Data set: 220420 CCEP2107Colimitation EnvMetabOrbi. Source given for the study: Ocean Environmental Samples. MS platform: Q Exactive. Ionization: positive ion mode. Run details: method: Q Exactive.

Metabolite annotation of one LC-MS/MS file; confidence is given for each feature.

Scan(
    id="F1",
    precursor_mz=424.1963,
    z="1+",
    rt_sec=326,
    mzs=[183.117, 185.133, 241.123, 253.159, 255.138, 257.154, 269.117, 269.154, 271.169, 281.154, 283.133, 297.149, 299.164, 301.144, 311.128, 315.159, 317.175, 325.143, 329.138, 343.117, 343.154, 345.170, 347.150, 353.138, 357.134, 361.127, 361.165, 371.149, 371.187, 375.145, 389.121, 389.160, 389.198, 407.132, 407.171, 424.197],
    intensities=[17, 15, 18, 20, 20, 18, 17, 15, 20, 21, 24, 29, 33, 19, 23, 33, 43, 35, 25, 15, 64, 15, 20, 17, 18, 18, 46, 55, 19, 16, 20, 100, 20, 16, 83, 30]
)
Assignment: Likely formula C21H26O8 ([M+NH4]+, ion C21H30NO8+).
Peak formulas, by exact mass: 424.197 = C21H30NO8+ (precursor); 407.171 = C21H27O8+; 389.160 = C21H25O7+; 371.149 = C21H23O6+; 361.165 = C20H25O6+; 357.134 = C20H21O6+; 353.138 = C21H21O5+; 347.150 = C19H23O6+; 345.170 = C20H25O5+; 343.154 = C20H23O5+; 343.117 = C19H19O6+; 329.138 = C19H21O5+; 325.143 = C20H21O4+; 317.175 = C19H25O4+; 315.159 = C19H23O4+; 311.128 = C19H19O4+; 301.144 = C18H21O4+; 299.164 = C19H23O3+; 297.149 = C19H21O3+; 283.133 = C18H19O3+; 281.154 = C19H21O2+; 271.169 = C18H23O2+; 269.154 = C18H21O2+; 257.154 = C17H21O2+; 255.138 = C17H19O2+; 253.159 = C18H21O+; 241.123 = C16H17O2+; 185.133 = C14H17+; 183.117 = C14H15+

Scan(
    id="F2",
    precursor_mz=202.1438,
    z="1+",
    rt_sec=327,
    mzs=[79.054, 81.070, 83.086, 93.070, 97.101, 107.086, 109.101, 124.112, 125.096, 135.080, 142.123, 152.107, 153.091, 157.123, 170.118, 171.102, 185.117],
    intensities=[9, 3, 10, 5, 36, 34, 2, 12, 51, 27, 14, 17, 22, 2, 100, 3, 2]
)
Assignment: Likely formula C10H19NO3 ([M+H]+, ion C10H20NO3+).
Ranked candidates for C10H19NO3 [M+H]+: methyl 9-amino-9-oxononanoate, COC(=O)CCCCCCCC(N)=O 0.42; 10-amino-10-oxodecanoic acid, NC(=O)CCCCCCCCC(=O)O 0.03; 8-amino-3,6-dimethyl-8-oxooctanoic acid, CC(CCC(C)CC(=O)O)CC(N)=O 0.03; not listed 0.52
Peak formulas, by exact mass: 170.118 = C9H16NO2+; 153.091 = C9H13O2+; 152.107 = C9H14NO+; 142.123 = C8H16NO+; 135.080 = C9H11O+; 125.096 = C8H13O+; 124.112 = C8H14N+; 107.086 = C8H11+; 97.101 = C7H13+; 93.070 = C7H9+; 83.086 = C6H11+; 79.054 = C6H7+

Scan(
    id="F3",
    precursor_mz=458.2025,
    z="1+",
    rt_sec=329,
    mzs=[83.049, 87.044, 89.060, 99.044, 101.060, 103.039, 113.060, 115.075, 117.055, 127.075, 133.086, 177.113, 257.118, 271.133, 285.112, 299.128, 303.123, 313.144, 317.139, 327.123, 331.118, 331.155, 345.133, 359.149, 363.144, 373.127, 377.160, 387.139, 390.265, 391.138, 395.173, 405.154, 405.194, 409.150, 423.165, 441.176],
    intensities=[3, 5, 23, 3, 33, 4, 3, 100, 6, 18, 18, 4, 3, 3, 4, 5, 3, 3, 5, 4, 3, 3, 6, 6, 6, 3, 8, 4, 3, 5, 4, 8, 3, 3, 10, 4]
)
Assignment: Likely formula C21H28O10 ([M+NH4]+, ion C21H32NO10+).
Peak formulas, by exact mass: 423.165 = C21H27O9+; 405.154 = C21H25O8+; 377.160 = C20H25O7+; 363.144 = C19H23O7+; 359.149 = C20H23O6+; 345.133 = C19H21O6+; 317.139 = C18H21O5+; 299.128 = C18H19O4+; 177.113 = C8H17O4+; 133.086 = C6H13O3+; 127.075 = C7H11O2+; 117.055 = C5H9O3+; 115.075 = C6H11O2+; 101.060 = C5H9O2+; 89.060 = C4H9O2+; 87.044 = C4H7O2+

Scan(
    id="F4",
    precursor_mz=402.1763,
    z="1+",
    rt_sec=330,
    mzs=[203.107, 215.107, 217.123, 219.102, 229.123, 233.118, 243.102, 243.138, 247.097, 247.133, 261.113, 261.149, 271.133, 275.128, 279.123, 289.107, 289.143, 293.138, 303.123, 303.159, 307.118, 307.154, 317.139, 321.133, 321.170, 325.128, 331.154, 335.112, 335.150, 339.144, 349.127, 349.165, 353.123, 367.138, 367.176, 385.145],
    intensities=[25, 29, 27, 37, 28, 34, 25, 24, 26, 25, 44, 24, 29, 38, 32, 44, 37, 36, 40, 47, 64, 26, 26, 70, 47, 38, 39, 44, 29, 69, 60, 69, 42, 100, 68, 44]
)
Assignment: Likely formula C18H24O9 ([M+NH4]+, ion C18H28NO9+).
Peak formulas, by exact mass: 367.138 = C18H23O8+; 353.123 = C17H21O8+; 339.144 = C17H23O7+; 335.112 = C17H19O7+; 325.128 = C16H21O7+; 321.133 = C17H21O6+; 307.154 = C17H23O5+; 307.118 = C16H19O6+; 303.123 = C17H19O5+; 293.138 = C16H21O5+; 289.143 = C17H21O4+; 289.107 = C16H17O5+; 279.123 = C15H19O5+; 275.128 = C16H19O4+; 271.133 = C17H19O3+; 261.149 = C16H21O3+; 261.113 = C15H17O4+; 247.133 = C15H19O3+; 243.138 = C16H19O2+; 243.102 = C15H15O3+; 233.118 = C14H17O3+; 229.123 = C15H17O2+; 219.102 = C13H15O3+; 217.123 = C14H17O2+; 215.107 = C14H15O2+; 203.107 = C13H15O2+

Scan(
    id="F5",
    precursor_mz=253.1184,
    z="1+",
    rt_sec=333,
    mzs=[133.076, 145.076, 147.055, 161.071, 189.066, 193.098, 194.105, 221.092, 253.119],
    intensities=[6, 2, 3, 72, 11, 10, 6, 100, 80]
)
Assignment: Likely formula C12H16N2O4 ([M+H]+, ion C12H17N2O4+).
Ranked candidates for C12H16N2O4 [M+H]+: methyl 3-[5-(3-methoxy-3-oxopropyl)pyrazin-2-yl]propanoate, COC(=O)CCc1cnc(CCC(=O)OC)cn1 0.11; not listed 0.89
Peak formulas, by exact mass: 253.119 = C12H17N2O4+ (precursor); 221.092 = C11H13N2O3+; 193.098 = C10H13N2O2+; 189.066 = C10H9N2O2+; 161.071 = C9H9N2O+; 133.076 = C8H9N2+

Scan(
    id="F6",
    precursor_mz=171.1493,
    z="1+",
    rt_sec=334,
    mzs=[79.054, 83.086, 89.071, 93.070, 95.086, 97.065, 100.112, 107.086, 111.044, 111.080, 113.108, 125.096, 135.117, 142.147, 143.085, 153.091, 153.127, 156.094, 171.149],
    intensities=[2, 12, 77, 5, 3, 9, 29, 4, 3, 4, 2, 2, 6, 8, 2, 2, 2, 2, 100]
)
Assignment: Likely formula C9H18N2O ([M+H]+, ion C9H19N2O+).
Peak formulas, by exact mass: 171.149 = C9H19N2O+ (precursor); 111.080 = C7H11O+; 107.086 = C8H11+; 100.112 = C6H14N+; 97.065 = C6H9O+; 95.086 = C7H11+; 93.070 = C7H9+; 89.071 = C3H9N2O+; 83.086 = C6H11+

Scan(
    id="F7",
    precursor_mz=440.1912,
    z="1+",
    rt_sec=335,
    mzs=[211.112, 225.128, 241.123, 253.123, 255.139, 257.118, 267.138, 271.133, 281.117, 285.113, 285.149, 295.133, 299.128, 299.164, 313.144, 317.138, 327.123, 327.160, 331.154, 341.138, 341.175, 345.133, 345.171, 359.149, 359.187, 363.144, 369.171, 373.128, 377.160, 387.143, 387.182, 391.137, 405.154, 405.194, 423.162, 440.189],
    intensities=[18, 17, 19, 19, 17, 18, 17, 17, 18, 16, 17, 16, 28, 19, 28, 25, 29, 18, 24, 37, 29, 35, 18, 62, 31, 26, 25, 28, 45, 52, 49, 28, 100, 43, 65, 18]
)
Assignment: Likely formula C21H26O9 ([M+NH4]+, ion C21H30NO9+).
Peak formulas, by exact mass: 440.189 = C21H30NO9+ (precursor); 405.154 = C21H25O8+; 377.160 = C20H25O7+; 373.128 = C20H21O7+; 363.144 = C19H23O7+; 359.149 = C20H23O6+; 345.171 = C20H25O5+; 345.133 = C19H21O6+; 341.138 = C20H21O5+; 331.154 = C19H23O5+; 327.160 = C20H23O4+; 327.123 = C19H19O5+; 317.138 = C18H21O5+; 313.144 = C19H21O4+; 299.164 = C19H23O3+; 299.128 = C18H19O4+; 295.133 = C19H19O3+; 285.149 = C18H21O3+; 281.117 = C18H17O3+; 271.133 = C17H19O3+; 267.138 = C18H19O2+; 257.118 = C16H17O3+; 255.139 = C17H19O2+; 241.123 = C16H17O2+; 225.128 = C16H17O+; 211.112 = C15H15O+

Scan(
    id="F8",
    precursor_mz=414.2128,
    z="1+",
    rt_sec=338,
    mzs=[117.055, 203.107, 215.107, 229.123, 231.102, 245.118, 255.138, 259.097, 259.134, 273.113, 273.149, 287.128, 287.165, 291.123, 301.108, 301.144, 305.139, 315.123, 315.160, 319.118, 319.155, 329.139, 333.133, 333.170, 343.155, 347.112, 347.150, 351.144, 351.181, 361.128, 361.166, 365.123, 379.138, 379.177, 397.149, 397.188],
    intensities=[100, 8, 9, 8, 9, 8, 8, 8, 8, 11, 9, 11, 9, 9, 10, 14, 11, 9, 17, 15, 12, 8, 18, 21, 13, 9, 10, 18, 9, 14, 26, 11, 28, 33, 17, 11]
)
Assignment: Likely formula C20H28O8 ([M+NH4]+, ion C20H32NO8+).
Peak formulas, by exact mass: 379.177 = C20H27O7+; 361.166 = C20H25O6+; 351.181 = C19H27O6+; 351.144 = C18H23O7+; 347.150 = C19H23O6+; 343.155 = C20H23O5+; 333.170 = C19H25O5+; 333.133 = C18H21O6+; 329.139 = C19H21O5+; 319.155 = C18H23O5+; 319.118 = C17H19O6+; 315.160 = C19H23O4+; 315.123 = C18H19O5+; 305.139 = C17H21O5+; 301.144 = C18H21O4+; 301.108 = C17H17O5+; 287.165 = C18H23O3+; 287.128 = C17H19O4+; 273.149 = C17H21O3+; 255.138 = C17H19O2+; 215.107 = C14H15O2+; 203.107 = C13H15O2+; 117.055 = C5H9O3+

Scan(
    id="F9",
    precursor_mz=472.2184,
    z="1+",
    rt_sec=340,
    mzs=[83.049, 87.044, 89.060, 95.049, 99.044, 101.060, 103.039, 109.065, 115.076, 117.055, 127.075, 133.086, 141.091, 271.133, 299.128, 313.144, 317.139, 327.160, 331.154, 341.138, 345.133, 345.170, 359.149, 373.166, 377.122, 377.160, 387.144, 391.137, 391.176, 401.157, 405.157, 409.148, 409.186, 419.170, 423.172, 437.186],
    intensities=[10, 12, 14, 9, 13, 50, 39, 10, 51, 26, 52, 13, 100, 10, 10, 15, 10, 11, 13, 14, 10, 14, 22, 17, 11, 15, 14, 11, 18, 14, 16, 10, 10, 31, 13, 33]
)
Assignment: Likely formula C22H30O10 ([M+NH4]+, ion C22H34NO10+).
Peak formulas, by exact mass: 419.170 = C22H27O8+; 409.186 = C21H29O8+; 391.176 = C21H27O7+; 387.144 = C21H23O7+; 377.160 = C20H25O7+; 373.166 = C21H25O6+; 359.149 = C20H23O6+; 345.170 = C20H25O5+; 345.133 = C19H21O6+; 341.138 = C20H21O5+; 331.154 = C19H23O5+; 327.160 = C20H23O4+; 313.144 = C19H21O4+; 141.091 = C8H13O2+; 133.086 = C6H13O3+; 127.075 = C7H11O2+; 117.055 = C5H9O3+; 115.076 = C6H11O2+; 109.065 = C7H9O+; 103.039 = C4H7O3+; 101.060 = C5H9O2+; 99.044 = C5H7O2+; 95.049 = C6H7O+; 89.060 = C4H9O2+; 87.044 = C4H7O2+; 83.049 = C5H7O+

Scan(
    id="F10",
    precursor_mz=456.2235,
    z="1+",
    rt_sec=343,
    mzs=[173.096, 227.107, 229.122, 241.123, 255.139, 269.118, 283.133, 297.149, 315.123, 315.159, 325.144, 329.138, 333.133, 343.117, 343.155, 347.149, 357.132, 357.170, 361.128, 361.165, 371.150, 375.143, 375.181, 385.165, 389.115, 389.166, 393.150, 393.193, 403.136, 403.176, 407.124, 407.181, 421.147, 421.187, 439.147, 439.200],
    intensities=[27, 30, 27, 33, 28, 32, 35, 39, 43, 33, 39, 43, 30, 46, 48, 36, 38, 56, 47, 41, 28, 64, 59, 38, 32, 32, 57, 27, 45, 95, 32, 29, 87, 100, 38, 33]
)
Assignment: Likely formula C22H30O9 ([M+NH4]+, ion C22H34NO9+).
Peak formulas, by exact mass: 421.187 = C22H29O8+; 403.176 = C22H27O7+; 385.165 = C22H25O6+; 375.181 = C21H27O6+; 375.143 = C20H23O7+; 371.150 = C21H23O6+; 361.165 = C20H25O6+; 361.128 = C19H21O7+; 357.170 = C21H25O5+; 347.149 = C19H23O6+; 343.155 = C20H23O5+; 343.117 = C19H19O6+; 329.138 = C19H21O5+; 325.144 = C20H21O4+; 315.159 = C19H23O4+; 297.149 = C19H21O3+; 241.123 = C16H17O2+; 229.122 = C15H17O2+; 227.107 = C15H15O2+; 173.096 = C12H13O+

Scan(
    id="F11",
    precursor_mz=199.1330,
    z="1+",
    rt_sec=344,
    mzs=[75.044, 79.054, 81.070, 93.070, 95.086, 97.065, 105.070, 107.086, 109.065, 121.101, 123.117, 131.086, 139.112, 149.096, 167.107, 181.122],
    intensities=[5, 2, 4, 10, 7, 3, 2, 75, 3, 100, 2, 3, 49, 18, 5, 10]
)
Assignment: Likely formula C11H18O3 ([M+H]+, ion C11H19O3+).
Peak formulas, by exact mass: 181.122 = C11H17O2+; 167.107 = C10H15O2+; 149.096 = C10H13O+; 139.112 = C9H15O+; 121.101 = C9H13+; 107.086 = C8H11+; 95.086 = C7H11+; 93.070 = C7H9+; 75.044 = C3H7O2+

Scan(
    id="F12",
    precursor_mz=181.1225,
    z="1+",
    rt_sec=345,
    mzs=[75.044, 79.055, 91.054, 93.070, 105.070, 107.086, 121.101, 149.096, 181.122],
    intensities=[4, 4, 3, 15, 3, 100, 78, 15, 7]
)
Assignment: Composition C11H17O2+; not identified further.
Peak formulas, by exact mass: 181.122 = C11H17O2+ (precursor); 149.096 = C10H13O+; 121.101 = C9H13+; 107.086 = C8H11+; 93.070 = C7H9+; 75.044 = C3H7O2+

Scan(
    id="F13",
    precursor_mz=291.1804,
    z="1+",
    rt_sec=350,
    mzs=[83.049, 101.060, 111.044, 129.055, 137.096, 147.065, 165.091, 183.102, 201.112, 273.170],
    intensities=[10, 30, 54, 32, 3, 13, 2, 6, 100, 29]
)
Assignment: Likely formula C14H26O6 ([M+H]+, ion C14H27O6+).
Ranked candidates for C14H26O6 [M+H]+: AA-BD2 linear, O=C(CCCCC(=O)OCCCCO)OCCCCO 0.12; bis(3-hydroxybutyl) hexanedioate, CC(O)CCOC(=O)CCCCC(=O)OCCC(C)O 0.06; bis(3-hydroxy-2-methylpropyl) hexanedioate, CC(CO)COC(=O)CCCCC(=O)OCC(C)CO 0.03; not listed 0.79
Peak formulas, by exact mass: 273.170 = C14H25O5+; 201.112 = C10H17O4+; 147.065 = C6H11O4+; 129.055 = C6H9O3+; 111.044 = C6H7O2+; 101.060 = C5H9O2+; 83.049 = C5H7O+

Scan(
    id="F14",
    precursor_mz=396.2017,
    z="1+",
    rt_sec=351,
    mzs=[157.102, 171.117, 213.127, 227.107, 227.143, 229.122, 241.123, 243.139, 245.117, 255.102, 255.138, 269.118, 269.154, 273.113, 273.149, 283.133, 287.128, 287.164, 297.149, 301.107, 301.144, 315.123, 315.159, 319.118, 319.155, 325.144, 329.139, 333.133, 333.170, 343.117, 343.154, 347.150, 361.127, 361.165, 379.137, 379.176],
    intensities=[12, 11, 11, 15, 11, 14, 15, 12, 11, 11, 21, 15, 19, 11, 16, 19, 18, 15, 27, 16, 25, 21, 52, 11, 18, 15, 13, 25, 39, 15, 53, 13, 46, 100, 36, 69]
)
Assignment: Likely formula C20H26O7 ([M+NH4]+, ion C20H30NO7+).
Peak formulas, by exact mass: 379.176 = C20H27O7+; 361.165 = C20H25O6+; 347.150 = C19H23O6+; 343.154 = C20H23O5+; 333.170 = C19H25O5+; 333.133 = C18H21O6+; 329.139 = C19H21O5+; 325.144 = C20H21O4+; 319.155 = C18H23O5+; 319.118 = C17H19O6+; 315.159 = C19H23O4+; 315.123 = C18H19O5+; 301.144 = C18H21O4+; 301.107 = C17H17O5+; 297.149 = C19H21O3+; 287.164 = C18H23O3+; 287.128 = C17H19O4+; 283.133 = C18H19O3+; 273.149 = C17H21O3+; 269.154 = C18H21O2+; 269.118 = C17H17O3+; 255.138 = C17H19O2+; 245.117 = C15H17O3+; 243.139 = C16H19O2+; 229.122 = C15H17O2+; 227.143 = C16H19O+; 213.127 = C15H17O+; 171.117 = C13H15+; 157.102 = C12H13+

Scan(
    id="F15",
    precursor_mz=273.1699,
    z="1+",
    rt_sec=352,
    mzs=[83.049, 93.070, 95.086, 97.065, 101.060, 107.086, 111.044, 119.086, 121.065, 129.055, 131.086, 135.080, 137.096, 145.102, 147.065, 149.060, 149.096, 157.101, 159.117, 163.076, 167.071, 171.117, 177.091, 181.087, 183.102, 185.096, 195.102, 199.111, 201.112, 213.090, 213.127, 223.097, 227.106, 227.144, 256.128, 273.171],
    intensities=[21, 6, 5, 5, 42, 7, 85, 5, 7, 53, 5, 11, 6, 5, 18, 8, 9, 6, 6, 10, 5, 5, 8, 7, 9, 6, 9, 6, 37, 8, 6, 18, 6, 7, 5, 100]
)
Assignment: Composition C14H25O5+; not identified further.
Peak formulas, by exact mass: 273.171 = C14H25O5+ (precursor); 201.112 = C10H17O4+; 195.102 = C11H15O3+; 185.096 = C13H13O+; 183.102 = C10H15O3+; 177.091 = C11H13O2+; 171.117 = C13H15+; 159.117 = C12H15+; 157.101 = C12H13+; 149.096 = C10H13O+; 149.060 = C9H9O2+; 147.065 = C6H11O4+; 145.102 = C11H13+; 137.096 = C9H13O+; 135.080 = C9H11O+; 131.086 = C10H11+; 129.055 = C6H9O3+; 121.065 = C8H9O+; 119.086 = C9H11+; 111.044 = C6H7O2+; 107.086 = C8H11+; 101.060 = C5H9O2+; 97.065 = C6H9O+; 95.086 = C7H11+; 93.070 = C7H9+; 83.049 = C5H7O+

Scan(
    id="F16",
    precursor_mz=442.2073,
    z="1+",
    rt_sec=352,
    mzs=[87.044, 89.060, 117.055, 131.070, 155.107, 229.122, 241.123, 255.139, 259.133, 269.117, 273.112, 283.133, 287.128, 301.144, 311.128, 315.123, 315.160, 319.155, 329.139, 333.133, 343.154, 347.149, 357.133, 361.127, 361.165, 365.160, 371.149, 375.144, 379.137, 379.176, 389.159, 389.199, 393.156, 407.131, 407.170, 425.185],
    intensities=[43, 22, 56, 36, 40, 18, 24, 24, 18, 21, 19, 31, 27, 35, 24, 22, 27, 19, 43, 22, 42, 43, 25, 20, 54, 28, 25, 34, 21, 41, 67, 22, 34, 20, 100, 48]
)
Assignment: Likely formula C21H28O9 ([M+NH4]+, ion C21H32NO9+).
Peak formulas, by exact mass: 407.170 = C21H27O8+; 389.159 = C21H25O7+; 379.176 = C20H27O7+; 375.144 = C20H23O7+; 371.149 = C21H23O6+; 365.160 = C19H25O7+; 361.165 = C20H25O6+; 357.133 = C20H21O6+; 347.149 = C19H23O6+; 343.154 = C20H23O5+; 333.133 = C18H21O6+; 329.139 = C19H21O5+; 319.155 = C18H23O5+; 315.160 = C19H23O4+; 315.123 = C18H19O5+; 311.128 = C19H19O4+; 301.144 = C18H21O4+; 283.133 = C18H19O3+; 259.133 = C16H19O3+; 241.123 = C16H17O2+; 229.122 = C15H17O2+; 155.107 = C9H15O2+; 131.070 = C6H11O3+; 117.055 = C5H9O3+; 89.060 = C4H9O2+; 87.044 = C4H7O2+

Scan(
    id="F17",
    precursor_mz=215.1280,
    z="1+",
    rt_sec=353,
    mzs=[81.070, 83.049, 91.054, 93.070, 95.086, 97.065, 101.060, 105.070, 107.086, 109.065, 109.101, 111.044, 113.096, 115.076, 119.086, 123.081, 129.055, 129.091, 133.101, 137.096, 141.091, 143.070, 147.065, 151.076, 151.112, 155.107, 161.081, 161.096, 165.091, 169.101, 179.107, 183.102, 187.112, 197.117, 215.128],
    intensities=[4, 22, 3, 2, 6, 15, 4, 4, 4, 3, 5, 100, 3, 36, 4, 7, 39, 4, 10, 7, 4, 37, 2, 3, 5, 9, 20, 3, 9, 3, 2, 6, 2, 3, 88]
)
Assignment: Composition C11H19O4+; not identified further.
Peak formulas, by exact mass: 215.128 = C11H19O4+ (precursor); 183.102 = C10H15O3+; 165.091 = C10H13O2+; 161.081 = C7H13O4+; 155.107 = C9H15O2+; 151.112 = C10H15O+; 143.070 = C7H11O3+; 137.096 = C9H13O+; 133.101 = C10H13+; 129.055 = C6H9O3+; 123.081 = C8H11O+; 119.086 = C9H11+; 115.076 = C6H11O2+; 111.044 = C6H7O2+; 109.101 = C8H13+; 107.086 = C8H11+; 101.060 = C5H9O2+; 97.065 = C6H9O+; 95.086 = C7H11+; 83.049 = C5H7O+

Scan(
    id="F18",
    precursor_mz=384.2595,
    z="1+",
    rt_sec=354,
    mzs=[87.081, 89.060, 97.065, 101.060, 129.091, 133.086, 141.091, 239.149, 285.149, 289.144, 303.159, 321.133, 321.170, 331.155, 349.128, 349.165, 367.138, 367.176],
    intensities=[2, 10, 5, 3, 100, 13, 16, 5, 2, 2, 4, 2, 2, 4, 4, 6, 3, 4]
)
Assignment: Likely formula C17H34O8 ([M+NH4]+, ion C17H38NO8+).
Peak formulas, by exact mass: 239.149 = C10H23O6+; 141.091 = C8H13O2+; 133.086 = C6H13O3+; 129.091 = C7H13O2+; 97.065 = C6H9O+; 89.060 = C4H9O2+
